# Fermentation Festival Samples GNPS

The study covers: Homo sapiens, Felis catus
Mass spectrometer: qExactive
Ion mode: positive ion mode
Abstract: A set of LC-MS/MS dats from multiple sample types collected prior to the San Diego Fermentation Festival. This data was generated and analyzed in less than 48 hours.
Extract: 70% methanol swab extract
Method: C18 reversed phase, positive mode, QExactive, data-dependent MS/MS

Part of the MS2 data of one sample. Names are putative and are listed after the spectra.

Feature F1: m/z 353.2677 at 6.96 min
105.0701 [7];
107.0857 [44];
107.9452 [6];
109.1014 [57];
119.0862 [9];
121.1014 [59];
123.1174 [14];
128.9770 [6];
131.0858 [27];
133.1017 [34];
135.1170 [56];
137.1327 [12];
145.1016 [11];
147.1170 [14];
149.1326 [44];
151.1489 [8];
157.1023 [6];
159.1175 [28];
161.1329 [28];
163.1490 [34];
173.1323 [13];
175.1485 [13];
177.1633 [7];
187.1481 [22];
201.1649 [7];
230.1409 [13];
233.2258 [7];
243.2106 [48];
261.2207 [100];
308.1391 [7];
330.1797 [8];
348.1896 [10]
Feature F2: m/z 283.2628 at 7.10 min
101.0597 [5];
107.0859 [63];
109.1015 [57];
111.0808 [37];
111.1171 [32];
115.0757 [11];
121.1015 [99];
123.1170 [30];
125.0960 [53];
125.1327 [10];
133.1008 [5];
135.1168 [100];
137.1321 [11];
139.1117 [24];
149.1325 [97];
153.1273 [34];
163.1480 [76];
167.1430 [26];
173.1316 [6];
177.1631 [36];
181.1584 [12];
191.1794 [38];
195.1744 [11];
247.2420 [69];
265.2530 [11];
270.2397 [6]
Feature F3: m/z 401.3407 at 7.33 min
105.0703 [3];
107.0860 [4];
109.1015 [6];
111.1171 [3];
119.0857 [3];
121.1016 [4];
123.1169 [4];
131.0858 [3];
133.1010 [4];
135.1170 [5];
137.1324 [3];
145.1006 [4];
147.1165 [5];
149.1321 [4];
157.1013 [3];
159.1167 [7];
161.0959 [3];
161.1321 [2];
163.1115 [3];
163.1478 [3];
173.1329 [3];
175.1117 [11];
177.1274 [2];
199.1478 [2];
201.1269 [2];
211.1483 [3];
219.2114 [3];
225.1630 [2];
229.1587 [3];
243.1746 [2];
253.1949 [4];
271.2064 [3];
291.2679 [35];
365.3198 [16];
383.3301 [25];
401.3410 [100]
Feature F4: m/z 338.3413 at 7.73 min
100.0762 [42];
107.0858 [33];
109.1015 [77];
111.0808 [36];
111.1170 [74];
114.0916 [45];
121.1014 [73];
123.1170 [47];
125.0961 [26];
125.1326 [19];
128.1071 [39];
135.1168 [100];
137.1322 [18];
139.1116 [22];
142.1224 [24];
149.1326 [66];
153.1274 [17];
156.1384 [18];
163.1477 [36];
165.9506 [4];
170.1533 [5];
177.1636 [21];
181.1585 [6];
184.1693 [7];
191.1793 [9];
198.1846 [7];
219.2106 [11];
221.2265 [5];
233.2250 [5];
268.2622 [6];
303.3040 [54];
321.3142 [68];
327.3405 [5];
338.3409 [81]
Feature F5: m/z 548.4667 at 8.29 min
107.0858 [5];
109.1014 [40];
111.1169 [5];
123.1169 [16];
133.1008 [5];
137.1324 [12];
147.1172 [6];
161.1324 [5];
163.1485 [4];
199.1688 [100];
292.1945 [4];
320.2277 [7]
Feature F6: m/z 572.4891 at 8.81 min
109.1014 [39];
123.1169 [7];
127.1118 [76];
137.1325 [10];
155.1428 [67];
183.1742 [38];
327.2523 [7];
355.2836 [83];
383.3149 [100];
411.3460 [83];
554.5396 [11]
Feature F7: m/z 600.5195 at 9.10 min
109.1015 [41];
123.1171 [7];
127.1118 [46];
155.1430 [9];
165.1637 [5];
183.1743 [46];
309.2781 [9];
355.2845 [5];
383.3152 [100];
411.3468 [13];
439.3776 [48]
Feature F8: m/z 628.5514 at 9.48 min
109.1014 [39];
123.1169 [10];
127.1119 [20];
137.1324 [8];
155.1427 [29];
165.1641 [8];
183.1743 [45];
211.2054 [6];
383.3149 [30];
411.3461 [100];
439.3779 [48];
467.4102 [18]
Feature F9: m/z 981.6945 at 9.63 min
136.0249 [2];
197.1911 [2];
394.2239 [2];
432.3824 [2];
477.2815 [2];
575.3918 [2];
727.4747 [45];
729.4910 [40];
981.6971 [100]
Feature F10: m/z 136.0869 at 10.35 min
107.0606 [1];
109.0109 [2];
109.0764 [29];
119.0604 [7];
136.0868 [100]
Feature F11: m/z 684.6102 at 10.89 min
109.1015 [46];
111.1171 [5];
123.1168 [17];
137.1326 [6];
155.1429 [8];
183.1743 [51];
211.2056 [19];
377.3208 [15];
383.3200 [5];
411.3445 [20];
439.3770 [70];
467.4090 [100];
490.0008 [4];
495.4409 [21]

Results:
F1 (353.2677): Level 3: C21H36O4 | [M+H]+ | MG 18:3 or isomer. Compound class: monoacylglycerol.
Fragment ions: m/z 261.2207 C18H29O+ (loss of C3H8O3); m/z 243.2106 C18H27+; m/z 233.2258 C17H29+; m/z 187.1481 C14H19+; m/z 177.1633 C13H21+; m/z 175.1485 C13H19+; m/z 173.1323 C13H17+; m/z 163.1490 C12H19+; m/z 161.1329 C12H17+; m/z 159.1175 C12H15+; m/z 151.1489 C11H19+; m/z 149.1326 C11H17+; m/z 147.1170 C11H15+; m/z 145.1016 C11H13+; m/z 137.1327 C10H17+; m/z 135.1170 C10H15+; m/z 133.1017 C10H13+; m/z 131.0858 C10H11+; m/z 123.1174 C9H15+; m/z 119.0862 C9H11+; m/z 109.1014 C8H13+; m/z 107.0857 C8H11+; m/z 105.0701 C8H9+
F2 (283.2628): Level 3: C18H34O2 | [M+H]+ | FA 18:1 or isomer. Class: fatty acid.
Fragment ions: m/z 265.2530 C18H33O+ (loss of H2O); m/z 247.2420 C18H31+ (loss of 2 H2O); m/z 195.1744 C13H23O+ (loss of C5H12O); m/z 181.1584 C12H21O+; m/z 167.1430 C11H19O+; m/z 153.1273 C10H17O+; m/z 149.1325 C11H17+; m/z 139.1117 C9H15O+; m/z 137.1321 C10H17+; m/z 135.1168 C10H15+; m/z 125.1327 C9H17+; m/z 125.0960 C8H13O+; m/z 123.1170 C9H15+; m/z 115.0757 C6H11O2+; m/z 111.1171 C8H15+; m/z 111.0808 C7H11O+; m/z 109.1015 C8H13+; m/z 107.0859 C8H11+
F3 (401.3407): Ion C27H45O2+; neutral C27H44O2, RDBE 6; structure open.
Fragment ions: m/z 401.3410 precursor; m/z 383.3301 C27H43O+ (loss of H2O); m/z 365.3198 C27H41+ (loss of 2 H2O); m/z 291.2679 C20H35O+; m/z 271.2064 C19H27O+; m/z 243.1746 C17H23O+; m/z 229.1587 C16H21O+; m/z 219.2114 C16H27+; m/z 211.1483 C16H19+; m/z 201.1269 C14H17O+; m/z 199.1478 C15H19+; m/z 177.1274 C12H17O+; m/z 175.1117 C12H15O+; m/z 173.1329 C13H17+; m/z 163.1478 C12H19+; m/z 163.1115 C11H15O+; m/z 161.1321 C12H17+; m/z 161.0959 C11H13O+; m/z 159.1167 C12H15+; m/z 157.1013 C12H13+; m/z 149.1321 C11H17+; m/z 147.1165 C11H15+; m/z 145.1006 C11H13+; m/z 137.1324 C10H17+; m/z 135.1170 C10H15+; m/z 133.1010 C10H13+; m/z 131.0858 C10H11+; m/z 123.1169 C9H15+; m/z 119.0857 C9H11+; m/z 111.1171 C8H15+; m/z 109.1015 C8H13+; m/z 107.0860 C8H11+; m/z 105.0703 C8H9+
F4 (338.3413): FA 22:1 amide, C22H43NO, [M+H]+ (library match). Class: fatty acid amide.
Fragment ions: m/z 338.3409 precursor; m/z 321.3142 C22H41O+ (loss of NH3); m/z 303.3040 C22H39+ (loss of H2O + NH3); m/z 198.1846 C12H24NO+; m/z 184.1693 C11H22NO+; m/z 181.1585 C12H21O+; m/z 177.1636 C13H21+; m/z 170.1533 C10H20NO+; m/z 163.1477 C12H19+; m/z 156.1384 C9H18NO+; m/z 153.1274 C10H17O+; m/z 149.1326 C11H17+; m/z 142.1224 C8H16NO+; m/z 139.1116 C9H15O+; m/z 137.1322 C10H17+; m/z 135.1168 C10H15+; m/z 128.1071 C7H14NO+; m/z 125.0961 C8H13O+; m/z 123.1170 C9H15+; m/z 114.0916 C6H12NO+; m/z 111.1170 C8H15+; m/z 109.1015 C8H13+; m/z 107.0858 C8H11+; m/z 100.0762 C5H10NO+
F5 (548.4667): Unknown.
F6 (572.4891): [M+NH4]+ of TG 30:0, C33H62O6 (rule-based lipid annotation).
Fragment ions: m/z 411.3460 C25H47O4+; m/z 383.3149 C23H43O4+; m/z 355.2836 C21H39O4+; m/z 327.2523 C19H35O4+; m/z 183.1742 C12H23O+; m/z 155.1428 C10H19O+; m/z 137.1325 C10H17+; m/z 127.1118 C8H15O+; m/z 123.1169 C9H15+; m/z 109.1014 C8H13+
F7 (600.5195): [M+NH4]+ of TG 32:0, C35H66O6 (rule-based lipid annotation).
Fragment ions: m/z 439.3776 C27H51O4+; m/z 411.3468 C25H47O4+; m/z 383.3152 C23H43O4+; m/z 355.2845 C21H39O4+; m/z 309.2781 C20H37O2+; m/z 183.1743 C12H23O+; m/z 165.1637 C12H21+; m/z 155.1430 C10H19O+; m/z 127.1118 C8H15O+; m/z 123.1171 C9H15+; m/z 109.1015 C8H13+
F8 (628.5514): Lipid: TG 34:0 (C37H70O6, [M+NH4]+).
Fragment ions: m/z 467.4102 C29H55O4+; m/z 439.3779 C27H51O4+; m/z 411.3461 C25H47O4+; m/z 383.3149 C23H43O4+; m/z 211.2054 C14H27O+; m/z 183.1743 C12H23O+; m/z 165.1641 C12H21+; m/z 155.1427 C10H19O+; m/z 137.1324 C10H17+; m/z 127.1119 C8H15O+; m/z 123.1169 C9H15+; m/z 109.1014 C8H13+
F9 (981.6945): Not annotated.
F10 (136.0869): Unknown.
F11 (684.6102): Lipid: TG 38:0 (C41H78O6, [M+NH4]+).
Fragment ions: m/z 495.4409 C31H59O4+; m/z 467.4090 C29H55O4+; m/z 439.3770 C27H51O4+; m/z 211.2056 C14H27O+; m/z 183.1743 C12H23O+; m/z 155.1429 C10H19O+; m/z 137.1326 C10H17+; m/z 123.1168 C9H15+; m/z 111.1171 C8H15+; m/z 109.1015 C8H13+
